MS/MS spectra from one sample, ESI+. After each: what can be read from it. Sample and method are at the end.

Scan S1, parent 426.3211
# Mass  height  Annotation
101.0607  140  C5H9O2+
105.0699  188  C8H9+
119.0851  147  C9H11+
131.0854  187  C10H11+
133.1013  207  C10H13+
135.1174  210  C10H15+
143.0859  155  C11H11+
145.1029  236
147.1175  325  C11H15+
149.1337  225  C11H17+
157.1045  191
159.1178  559  C12H15+
161.1330  254  C12H17+
173.1330  139  C13H17+
177.1277  195  C12H17O+
181.1237  182  C11H17O2+
185.1319  168  C14H17+
187.1487  183  C14H19+
193.1240  195  C12H17O2+
199.1486  233  C15H19+
201.1649  156  C15H21+
213.1648  203  C16H21+
227.1438  188  C16H19O+
227.1809  131  C17H23+
229.1592  181  C16H21O+
247.1672  152
325.2487  138
335.2368  209
337.2533  272  C24H33O+ loss of H11NO4
353.2480  451
354.2483  132
355.2632  1000  C24H35O2+ loss of H9NO3
356.2679  236
371.2583  347
372.2563  140
373.2723  261  C24H37O3+ loss of 2 H2O + NH3
Call: Muricholic acid, CC(CCC(=O)O)C1CCC2C3C(O)C(O)C4CC(O)CCC4(C)C3CCC12C or a close isomer (C24H40O5, [M+NH4]+). (p = 0.93). RT = 153 s.
Candidates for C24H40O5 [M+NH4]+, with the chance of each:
- Muricholic acid, CC(CCC(=O)O)C1CCC2C3C(O)C(O)C4CC(O)CCC4(C)C3CCC12C: 0.48
- 3beta,5alpha,6beta-Trihydroxycholan-24-oic Acid, CC(CCC(=O)O)C1CCC2C3CC(O)C4(O)CC(O)CCC4(C)C3CCC12C: 0.07
- 3a,4b,7a-trihydroxy-5b-cholanoic acid, CC(CCC(=O)O)C1CCC2C3C(O)CC4C(O)C(O)CCC4(C)C3CCC12C: 0.07
- CC(CCC(=O)O)C1CC(O)C2C3CCC4CC(O)CCC4(C)C3C(O)CC12C: 0.06
- CC(CCC(=O)O)C1CCC2C3C(O)CC4CC(O)CCC4(C)C3C(O)CC12C: 0.05
- not listed: 0.27

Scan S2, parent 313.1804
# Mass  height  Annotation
117.0710  74  C9H9+
119.0848  94
131.0845  113
141.0691  74  C11H9+
143.0853  82  C11H11+
145.1004  158  C11H13+
155.0867  164  C12H11+
157.1010  84  C12H13+
167.0869  131  C13H11+
168.0934  175  C13H12+•
169.1019  300  C13H13+
170.1090  82
173.0964  269  C12H13O+
181.1009  145  C14H13+
182.1088  160  C14H14+•
183.1173  222  C14H15+
185.0950  86
187.1113  260  C13H15O+
193.1023  75
195.1167  156  C15H15+
196.1258  92
197.0960  166  C14H13O+
199.1124  97  C14H15O+
207.1183  90
209.1336  164  C16H17+
210.1402  127  C16H18+•
211.1125  1000  C15H15O+
212.1155  206
221.1307  75
223.1487  144  C17H19+ loss of C3H6O3
225.1276  252  C16H17O+ loss of C4H8O2
226.1306  64
238.1714  111
249.1647  114
267.1750  597  C19H23O+ loss of CH2O2
268.1777  103
Call: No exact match. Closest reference: 9-hydroxy-1,4a-dimethyl-7-propan-2-yl-2,3,4,9,10,10a-hexahydrophenanthrene-1-carboxylic acid, CC(C)c1ccc2c(c1)C(O)CC1C(C)(C(=O)O)CCCC21C ([M+H-H2O]+ 299.2006), shifted by +13.9793 (+O -H2). (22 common, 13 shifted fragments) Ion formula C20H25O3+. Likely change: CH2 oxidized to a carbonyl. The scaffold is a hypothesis. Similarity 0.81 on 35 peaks. RT = 134 s

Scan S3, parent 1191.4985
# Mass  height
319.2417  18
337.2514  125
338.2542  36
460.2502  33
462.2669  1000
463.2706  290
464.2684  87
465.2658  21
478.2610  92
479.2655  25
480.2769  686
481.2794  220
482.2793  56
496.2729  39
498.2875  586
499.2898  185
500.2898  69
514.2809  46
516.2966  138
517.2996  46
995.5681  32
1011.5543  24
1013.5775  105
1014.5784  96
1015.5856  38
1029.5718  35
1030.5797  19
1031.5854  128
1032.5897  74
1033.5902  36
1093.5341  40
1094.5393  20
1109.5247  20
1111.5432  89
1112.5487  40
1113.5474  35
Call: No confident match or formula. RT = 125 s

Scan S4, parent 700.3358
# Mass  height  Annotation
124.0759  27
134.0973  74  C9H12N+
162.0908  25
180.1023  789  C10H14NO2+
181.1049  107
205.1337  53  C12H17N2O+
243.1496  163  C15H19N2O+
267.1730  37
271.1410  22
273.0905  159
273.1600  26
274.0941  28
285.0904  114
285.1599  274
286.1635  67
287.1060  516
288.1100  104
289.1029  43
303.1700  371  C17H23N2O3+
304.1739  35
305.1823  26
313.1794  21
330.2182  42  C19H28N3O2+
331.1947  27
378.1459  20
398.1737  80
410.1728  1000
411.1762  206
412.1784  76
413.1823  28
450.1686  39
451.1765  86
452.1814  27
575.2512  250
576.2549  69
577.2633  69
Call: C35H50N5O8S+; most likely C35H49N5O8S as [M+H]+. No structure assigned. Class: Tetrapyrroles and derivatives. (p = 0.91). RT = 136 s.
Candidates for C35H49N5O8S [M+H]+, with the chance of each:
- CCC1=C(C)C(Cc2[nH]c(Cc3[nH]c(CC4NC(=O)C(C)=C4CC)c(C)c3CCC(=O)O)c(CCC(=O)NCCS(=O)(=O)O)c2C)NC1=O (in silico): 0.06
- CCC1=C(C)C(Cc2[nH]c(Cc3[nH]c(CC4NC(=O)C(C)=C4CC)c(C)c3CCC(=O)NCCS(=O)(=O)O)c(CCC(=O)O)c2C)NC1=O (in silico): 0.05
- not listed: 0.89

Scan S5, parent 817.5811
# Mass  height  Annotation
145.1021  13
147.1167  18
159.1176  65  C12H15+
161.1331  31
173.1336  22
175.1487  14
181.1224  20
193.1232  17
195.1388  13
199.1486  18
207.1389  16
213.1646  19
273.1848  15
313.2166  22
319.2426  29
323.2363  18
324.2411  12
337.2524  109  C24H33O+
338.2555  27
343.2632  22
345.2784  13
351.2321  26
352.2331  16
355.2635  1000  C24H35O2+
356.2666  235
357.2691  29
369.2415  57  C24H33O3+
370.2458  33
371.2543  17
373.2737  517  C24H37O3+
374.2767  121
375.2798  17
387.2527  46  C24H35O4+
388.2555  34
391.2840  28
405.2642  14
Call: Composition C48H81O10+; not identified further. Class: Steroids and steroid derivatives. (p = 1.00). RT = 145 s.
Candidates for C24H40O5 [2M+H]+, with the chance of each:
- cholic acid, CC(CCC(=O)O)C1CCC2C3C(O)CC4CC(O)CCC4(C)C3CC(O)C12C: 0.30
- not listed: 0.70

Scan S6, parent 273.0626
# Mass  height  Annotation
91.0542  28
95.0884  28
104.0482  172
105.0688  63
119.0519  33
120.0817  39
129.0468  31
130.0287  34
142.0546  26
143.0494  53  C10H7O+
147.0557  38
148.0406  101  C8H6NO2+
156.0574  25
157.0670  29
160.0403  55  C9H6NO2+
166.0505  45
172.0507  53  C9H6N3O+
175.0523  55
198.0357  41
200.0434  72
202.0624  1000  C10H8N3O2+ loss of C2HNO2
203.0640  159
205.0583  40
220.0738  59
221.0756  27
228.0410  546  C11H6N3O3+ loss of CH3NO
229.0432  77
229.0752  41
230.0558  98  C11H8N3O3+ loss of HNCO
231.0561  40
245.0704  25
246.0513  734  C11H8N3O4+ loss of HCN
247.0554  76
248.0664  42
255.0535  36
273.0622  309  precursor
Call: C12H9N4O4+; most likely C12H8N4O4 as [M+H]+. No structure assigned. (p = 0.97). RT = 110 s.
Candidates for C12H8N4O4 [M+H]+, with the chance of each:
- 10-methyl-2,4-dioxobenzo[g]pteridine-7-carboxylic acid, Cn1c2nc(=O)[nH]c(=O)c-2nc2cc(C(=O)O)ccc21: 0.25
- 7-methyl-2,4-dioxo-1H-benzo[g]pteridine-8-carboxylic acid, Cc1cc2nc3c(=O)[nH]c(=O)[nH]c3nc2cc1C(=O)O: 0.18
- 8-methyl-2,4-dioxo-1H-benzo[g]pteridine-7-carboxylic acid, Cc1cc2nc3[nH]c(=O)[nH]c(=O)c3nc2cc1C(=O)O: 0.11
- 4-(2,6-dioxo-3,5-dihydropurin-8-yl)benzoic acid, O=C1NC(=O)C2N=C(c3ccc(C(=O)O)cc3)N=C2N1: 0.05
- not listed: 0.41

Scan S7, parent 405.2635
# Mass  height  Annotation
95.0837  263
107.0857  297  C8H11+
119.0851  224  C9H11+
133.1017  222  C10H13+
145.1008  284  C11H13+
147.1191  181
155.0850  192
157.1025  166  C12H13+
159.1185  381  C12H15+
161.0960  180  C11H13O+
171.1179  382  C13H15+
185.1334  242  C14H17+
187.1462  202
197.1298  201
199.1476  365  C15H19+
209.1334  599  C16H17+
211.1476  246  C16H19+
213.1642  718  C16H21+
227.1417  442
229.1598  462  C16H21O+
237.1669  168
241.1596  170  C17H21O+
245.1525  171  C16H21O2+
259.1681  199  C17H23O2+
293.1907  196  C21H25O+
295.2040  193
307.2061  271  C22H27O+ loss of C2H10O4
311.1964  183
323.2381  1000  C23H31O+ loss of CH6O4
324.2385  185
333.2249  262
341.2473  220  C23H33O2+ loss of CH2O2 + H2O
351.2314  649  C24H31O2+ loss of 3 H2O
353.2430  211
369.2424  517  C24H33O3+ loss of 2 H2O
370.2435  236
Call: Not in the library, but it fragments like Dehydrocholic acid (CC(CCC(=O)O)C1CCC2C3C(=O)CC4CC(=O)CCC4(C)C3CC(=O)C12C) offset by +2.0157 = +H2. 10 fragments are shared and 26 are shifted. That gives C24H36O5 ([M+H]+). The scaffold is a hypothesis. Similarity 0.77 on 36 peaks. RT = 147 s

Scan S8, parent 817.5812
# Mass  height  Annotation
145.1017  12
147.1173  18
159.1177  50  C12H15+
161.1330  30
173.1330  22
175.1486  12
181.1225  11
193.1232  15
195.1384  17
199.1491  12
207.1390  18
213.1647  17
235.1700  12
241.1962  12
245.1541  12
255.2108  15
313.2153  11
319.2408  26
337.2524  124  C24H33O+
338.2555  34
343.2628  21
345.2779  12
355.2638  1000  C24H35O2+
356.2668  220
357.2697  30
369.2418  16
370.2439  12
373.2738  632  C24H37O3+
374.2772  126
375.2796  18
387.2526  13
388.2550  11
391.2838  34
Call: Composition C48H81O10+; not identified further. Class: Steroids and steroid derivatives. (p = 1.00). RT = 147 s.
Candidates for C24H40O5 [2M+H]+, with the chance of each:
- cholic acid, CC(CCC(=O)O)C1CCC2C3C(O)CC4CC(O)CCC4(C)C3CC(O)C12C: 0.30
- not listed: 0.70

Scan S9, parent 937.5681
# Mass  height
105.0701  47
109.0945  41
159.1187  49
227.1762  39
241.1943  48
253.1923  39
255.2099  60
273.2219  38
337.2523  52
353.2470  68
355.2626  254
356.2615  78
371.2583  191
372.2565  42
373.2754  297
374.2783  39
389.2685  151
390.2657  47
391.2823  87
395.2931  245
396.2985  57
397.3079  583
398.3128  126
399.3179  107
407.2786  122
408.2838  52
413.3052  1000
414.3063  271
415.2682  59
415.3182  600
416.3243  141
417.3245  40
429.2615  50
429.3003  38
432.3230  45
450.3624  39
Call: Unassigned. RT = 154 s

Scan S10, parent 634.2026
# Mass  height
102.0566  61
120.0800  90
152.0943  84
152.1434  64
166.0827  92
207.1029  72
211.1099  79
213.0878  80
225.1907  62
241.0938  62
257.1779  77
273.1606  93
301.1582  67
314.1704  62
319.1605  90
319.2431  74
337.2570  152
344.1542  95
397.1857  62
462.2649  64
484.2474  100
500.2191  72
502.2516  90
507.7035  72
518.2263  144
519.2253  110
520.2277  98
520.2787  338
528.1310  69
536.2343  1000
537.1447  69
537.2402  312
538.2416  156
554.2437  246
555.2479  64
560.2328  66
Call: No confident match or formula. RT = 128 s

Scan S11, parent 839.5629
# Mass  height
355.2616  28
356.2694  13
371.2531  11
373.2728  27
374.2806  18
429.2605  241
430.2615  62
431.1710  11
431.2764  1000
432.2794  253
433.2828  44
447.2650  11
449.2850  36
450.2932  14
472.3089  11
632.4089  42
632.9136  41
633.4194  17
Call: Composition C48H80NaO10+; not identified further. (p = 1.00). RT = 152 s

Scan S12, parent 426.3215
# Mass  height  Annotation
95.0857  79  C7H11+
105.0705  88  C8H9+
107.0861  100  C8H11+
109.1012  70  C8H13+
119.0856  121  C9H11+
133.1018  140  C10H13+
135.1174  101  C10H15+
145.1019  143  C11H13+
147.1171  206  C11H15+
159.1175  197  C12H15+
161.1332  192  C12H17+
171.1172  71  C13H15+
173.1326  77  C13H17+
175.1492  73  C13H19+
185.1328  85  C14H17+
193.1227  83
195.1395  81
199.1491  110  C15H19+
207.1386  127
211.1494  105  C16H19+
213.1643  187  C16H21+
227.1434  82  C16H19O+
231.1744  144
243.1732  75
245.1539  129
247.1694  233
261.1843  136
335.2385  98
337.2524  121  C24H33O+ loss of H11NO4
353.2478  131
355.2629  1000  C24H35O2+ loss of H9NO3
356.2656  253
371.2588  88
373.2728  427
374.2747  113
389.2678  187
Call: Formula C24H40O5, ion [M+NH4]+. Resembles cholic acid (CC(CCC(=O)O)C1CCC2C3C(O)CC4CC(O)CCC4(C)C3CC(O)C12C) but not peak for peak; possibly an isomer. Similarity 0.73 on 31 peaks. RT = 156 s

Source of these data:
Species: Mus musculus
Acquired on: impact
Study design: Fecal metabolomics of ApoE knockout mice kept under normal oxygen or hypoxia, with some animals also given antibiotics. The design tests how hypoxia and antibiotic treatment change the fecal metabolome.
Sample: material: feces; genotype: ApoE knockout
Study: ApoE-Knockout Mice Hypoxia Antibiotics
Tags: Fecal, Mouse, Hypoxia
